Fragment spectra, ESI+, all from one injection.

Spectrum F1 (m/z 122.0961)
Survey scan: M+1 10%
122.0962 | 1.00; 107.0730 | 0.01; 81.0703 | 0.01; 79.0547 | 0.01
Ion formula C8H12N+; adduct and structure open. Eluted at 800 s. Energy setting: 30.
Annotated peaks: 122.0962 = C8H12N+ precursor; 107.0730 = C7H9N+•; 81.0703 = C6H9+ loss of C2H3N; 79.0547 = C6H7+ loss of C2H5N

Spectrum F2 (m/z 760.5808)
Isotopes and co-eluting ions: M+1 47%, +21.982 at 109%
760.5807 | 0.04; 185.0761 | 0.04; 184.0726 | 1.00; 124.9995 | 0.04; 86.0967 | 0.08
Fragments are those of a phosphatidylcholine. Mass fits PC 34:1, C42H82NO8P, as [M+H]+. Eluted at 800 s. Energy setting: 30.
Annotated peaks: 760.5807 = C42H83NO8P+ precursor; 184.0726 = C5H15NO4P+; 86.0967 = C5H12N+

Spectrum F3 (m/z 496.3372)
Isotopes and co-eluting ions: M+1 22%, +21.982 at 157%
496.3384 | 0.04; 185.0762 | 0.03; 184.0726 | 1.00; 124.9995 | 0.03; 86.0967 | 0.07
lysophosphatidylcholine; LPC 16:0; C24H50NO7P; [M+H]+. Eluted at 794 s. Energy setting: 30.
Annotated peaks: 496.3384 = C24H51NO7P+ precursor; 184.0726 = C5H15NO4P+; 86.0967 = C5H12N+

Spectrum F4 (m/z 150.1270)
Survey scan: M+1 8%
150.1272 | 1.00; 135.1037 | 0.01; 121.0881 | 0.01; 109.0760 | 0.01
Ion formula C10H16N+; adduct and structure open. Eluted at 797 s. Energy setting: 30.
Annotated peaks: 150.1272 = C10H16N+ precursor; 135.1037 = C9H13N+•; 121.0881 = C8H11N+•

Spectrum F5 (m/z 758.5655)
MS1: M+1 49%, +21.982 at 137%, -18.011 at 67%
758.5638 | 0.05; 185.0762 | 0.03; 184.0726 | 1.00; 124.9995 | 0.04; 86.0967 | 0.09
PC 34:2, C42H80NO8P, [M+H]+; phosphatidylcholine by its class-specific fragments. Eluted at 801 s. Energy setting: 30.
Annotated peaks: 758.5638 = C42H81NO8P+ precursor; 184.0726 = C5H15NO4P+; 86.0967 = C5H12N+

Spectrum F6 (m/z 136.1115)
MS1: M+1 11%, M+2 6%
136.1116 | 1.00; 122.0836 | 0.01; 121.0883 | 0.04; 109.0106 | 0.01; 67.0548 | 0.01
Ion formula C9H14N+; adduct and structure open. Eluted at 797 s. Energy setting: 30.
Annotated peaks: 136.1116 = C9H14N+ precursor; 121.0883 = C8H11N+•; 67.0548 = C5H7+ loss of C4H7N

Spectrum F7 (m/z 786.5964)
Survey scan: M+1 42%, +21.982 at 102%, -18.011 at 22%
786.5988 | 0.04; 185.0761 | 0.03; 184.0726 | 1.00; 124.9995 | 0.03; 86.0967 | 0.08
Lipid: PC 36:2 (C44H84NO8P, [M+H]+). Eluted at 797 s. Energy setting: 30.
Annotated peaks: 786.5988 = C44H85NO8P+ precursor; 184.0726 = C5H15NO4P+; 86.0967 = C5H12N+

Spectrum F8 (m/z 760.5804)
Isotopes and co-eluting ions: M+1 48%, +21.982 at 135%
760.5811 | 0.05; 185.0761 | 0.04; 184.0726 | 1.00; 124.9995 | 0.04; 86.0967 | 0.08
Fragments are those of a phosphatidylcholine. Mass fits PC 34:1, C42H82NO8P, as [M+H]+. Eluted at 794 s. Energy setting: 30.
Annotated peaks: 760.5811 = C42H83NO8P+ precursor; 184.0726 = C5H15NO4P+; 86.0967 = C5H12N+

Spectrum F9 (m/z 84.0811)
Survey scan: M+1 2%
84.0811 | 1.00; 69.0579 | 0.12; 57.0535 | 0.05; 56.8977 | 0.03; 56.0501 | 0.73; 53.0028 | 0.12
Ion formula C5H10N+; adduct and structure open. Eluted at 799 s. Energy setting: 30.
Chance of each structure for C5H9N [M+H]+: Pentanenitrile, CCCCC#N, p=0.30; 2-methyl-3-methylideneazetidine, C=C1CNC1C, p=0.04; other, p=0.66
Annotated peaks: 84.0811 = C5H10N+ precursor; 56.0501 = C3H6N+ loss of C2H4

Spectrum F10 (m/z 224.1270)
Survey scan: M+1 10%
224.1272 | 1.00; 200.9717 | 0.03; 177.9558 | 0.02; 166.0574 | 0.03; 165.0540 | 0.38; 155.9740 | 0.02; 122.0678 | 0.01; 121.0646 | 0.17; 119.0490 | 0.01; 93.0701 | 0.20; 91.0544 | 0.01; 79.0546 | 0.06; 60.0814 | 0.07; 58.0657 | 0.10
Ion formula C12H18NO3+; adduct and structure open. Eluted at 800 s. Energy setting: 30.
Annotated peaks: 224.1272 = C12H18NO3+ precursor; 165.0540 = C9H9O3+ loss of C3H9N; 121.0646 = C8H9O+; 93.0701 = C7H9+; 79.0546 = C6H7+; 60.0814 = C3H10N+; 58.0657 = C3H8N+

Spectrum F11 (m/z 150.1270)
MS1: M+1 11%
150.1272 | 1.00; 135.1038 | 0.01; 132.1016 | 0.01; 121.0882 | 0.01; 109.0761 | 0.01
Ion formula C10H16N+; adduct and structure open. Eluted at 792 s. Energy setting: 30.
Annotated peaks: 150.1272 = C10H16N+ precursor; 135.1038 = C9H13N+•; 121.0882 = C8H11N+•

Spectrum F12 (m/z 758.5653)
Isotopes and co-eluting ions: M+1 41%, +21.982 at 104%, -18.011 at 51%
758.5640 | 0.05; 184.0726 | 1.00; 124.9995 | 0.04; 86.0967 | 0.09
Lipid: PC 34:2 (C42H80NO8P, [M+H]+). Eluted at 795 s. Energy setting: 30.
Annotated peaks: 758.5640 = C42H81NO8P+ precursor; 184.0726 = C5H15NO4P+; 86.0967 = C5H12N+

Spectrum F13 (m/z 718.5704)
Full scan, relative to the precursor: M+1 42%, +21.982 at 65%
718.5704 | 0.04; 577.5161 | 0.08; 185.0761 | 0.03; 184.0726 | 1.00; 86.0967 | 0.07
[M+H]+ of PC O-32:1, C40H80NO7P (rule-based lipid annotation). Eluted at 799 s. Energy setting: 30.
Annotated peaks: 718.5704 = C40H81NO7P+ precursor; 184.0726 = C5H15NO4P+; 86.0967 = C5H12N+

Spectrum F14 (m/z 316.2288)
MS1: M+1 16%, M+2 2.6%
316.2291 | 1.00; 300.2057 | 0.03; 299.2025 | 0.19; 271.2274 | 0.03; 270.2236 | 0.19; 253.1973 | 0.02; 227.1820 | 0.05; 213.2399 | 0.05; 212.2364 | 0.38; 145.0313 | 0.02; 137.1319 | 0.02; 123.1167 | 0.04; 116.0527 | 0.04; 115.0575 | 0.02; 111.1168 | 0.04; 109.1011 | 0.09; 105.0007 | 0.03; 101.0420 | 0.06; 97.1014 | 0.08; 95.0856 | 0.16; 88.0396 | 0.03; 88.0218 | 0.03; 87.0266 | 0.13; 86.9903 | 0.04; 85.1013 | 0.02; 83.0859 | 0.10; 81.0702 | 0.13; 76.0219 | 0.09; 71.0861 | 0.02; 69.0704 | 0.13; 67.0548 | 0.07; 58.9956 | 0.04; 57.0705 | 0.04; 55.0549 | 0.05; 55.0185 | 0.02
Likely formula C17H33NO2S ([M+H]+, ion C17H34NO2S+). Likely class: Carboxylic acids and derivatives. Eluted at 792 s. Energy setting: 30.
Chance of each structure for C17H33NO2S [M+H]+: 2-tridecyl-1,3-thiazolidine-4-carboxylic acid, CCCCCCCCCCCCCC1NC(C(=O)O)CS1, p=0.42; other, p=0.58
Annotated peaks: 316.2291 = C17H34NO2S+ precursor; 253.1973 = C16H29S+ loss of CH5NO2; 227.1820 = C14H27S+ loss of C3H7NO2; 212.2364 = C14H30N+; 145.0313 = C6H9O2S+; 137.1319 = C10H17+; 123.1167 = C9H15+; 116.0527 = C5H10NS+; 115.0575 = C6H11S+; 111.1168 = C8H15+; 109.1011 = C8H13+; 105.0007 = C3H5O2S+; 101.0420 = C5H9S+; 97.1014 = C7H13+; 95.0856 = C7H11+; 88.0396 = C3H6NO2+; 88.0218 = C3H6NS+; 87.0266 = C4H7S+; 86.9903 = C3H3OS+; 85.1013 = C6H13+; 83.0859 = C6H11+; 81.0702 = C6H9+; 76.0219 = C2H6NS+; 71.0861 = C5H11+; 69.0704 = C5H9+; 67.0548 = C5H7+; 58.9956 = C2H3S+; 57.0705 = C4H9+; 55.0549 = C4H7+; 55.0185 = C3H3O+

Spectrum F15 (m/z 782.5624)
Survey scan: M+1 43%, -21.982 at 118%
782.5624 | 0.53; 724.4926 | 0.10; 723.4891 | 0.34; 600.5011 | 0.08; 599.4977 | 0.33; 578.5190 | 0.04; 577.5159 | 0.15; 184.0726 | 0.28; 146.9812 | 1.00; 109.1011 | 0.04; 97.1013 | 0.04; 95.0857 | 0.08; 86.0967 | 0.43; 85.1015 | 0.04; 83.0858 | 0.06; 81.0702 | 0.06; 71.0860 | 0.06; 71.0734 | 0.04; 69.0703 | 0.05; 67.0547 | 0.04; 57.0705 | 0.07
[M+Na]+ of PC 34:1, C42H82NO8P. Eluted at 796 s. Energy setting: 30.
Annotated peaks: 782.5624 = C42H82NNaO8P+ precursor; 577.5159 = C35H70NaO4+; 146.9812 = C2H5NaO4P+; 109.1011 = C8H13+; 95.0857 = C7H11+; 86.0967 = C5H12N+; 83.0858 = C6H11+; 81.0702 = C6H9+; 71.0860 = C5H11+; 69.0703 = C5H9+; 57.0705 = C4H9+

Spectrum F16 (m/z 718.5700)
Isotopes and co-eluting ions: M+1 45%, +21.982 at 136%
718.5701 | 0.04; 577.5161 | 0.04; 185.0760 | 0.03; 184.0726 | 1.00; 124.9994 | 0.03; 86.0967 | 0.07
Level 3: PC O-32:1 | C40H80NO7P | [M+H]+. Eluted at 793 s. Energy setting: 30.
Annotated peaks: 718.5701 = C40H81NO7P+ precursor; 184.0726 = C5H15NO4P+; 86.0967 = C5H12N+

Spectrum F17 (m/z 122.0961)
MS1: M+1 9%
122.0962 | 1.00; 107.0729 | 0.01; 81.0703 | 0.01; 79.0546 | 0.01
Ion formula C8H12N+; adduct and structure open. Eluted at 794 s. Energy setting: 30.
Annotated peaks: 122.0962 = C8H12N+ precursor; 107.0729 = C7H9N+•; 81.0703 = C6H9+ loss of C2H3N; 79.0546 = C6H7+ loss of C2H5N

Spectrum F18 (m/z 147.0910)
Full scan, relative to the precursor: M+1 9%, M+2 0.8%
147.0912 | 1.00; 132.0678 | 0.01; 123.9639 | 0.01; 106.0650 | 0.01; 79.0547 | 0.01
Ion formula C9H11N2+; adduct and structure open. Eluted at 801 s. Energy setting: 30.
Annotated peaks: 147.0912 = C9H11N2+ precursor; 132.0678 = C8H8N2+•; 106.0650 = C7H8N+ loss of C2H3N; 79.0547 = C6H7+ loss of C3H4N2

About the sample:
Species: Homo sapiens
Treatment: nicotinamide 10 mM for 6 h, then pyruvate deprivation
Strain: RKO
Method: positive mode, HSS T3 reversed phase
Time: 72 h pyruvate deprivation
Material: colorectal cancer cells
This injection: genotype: wild-type
Study: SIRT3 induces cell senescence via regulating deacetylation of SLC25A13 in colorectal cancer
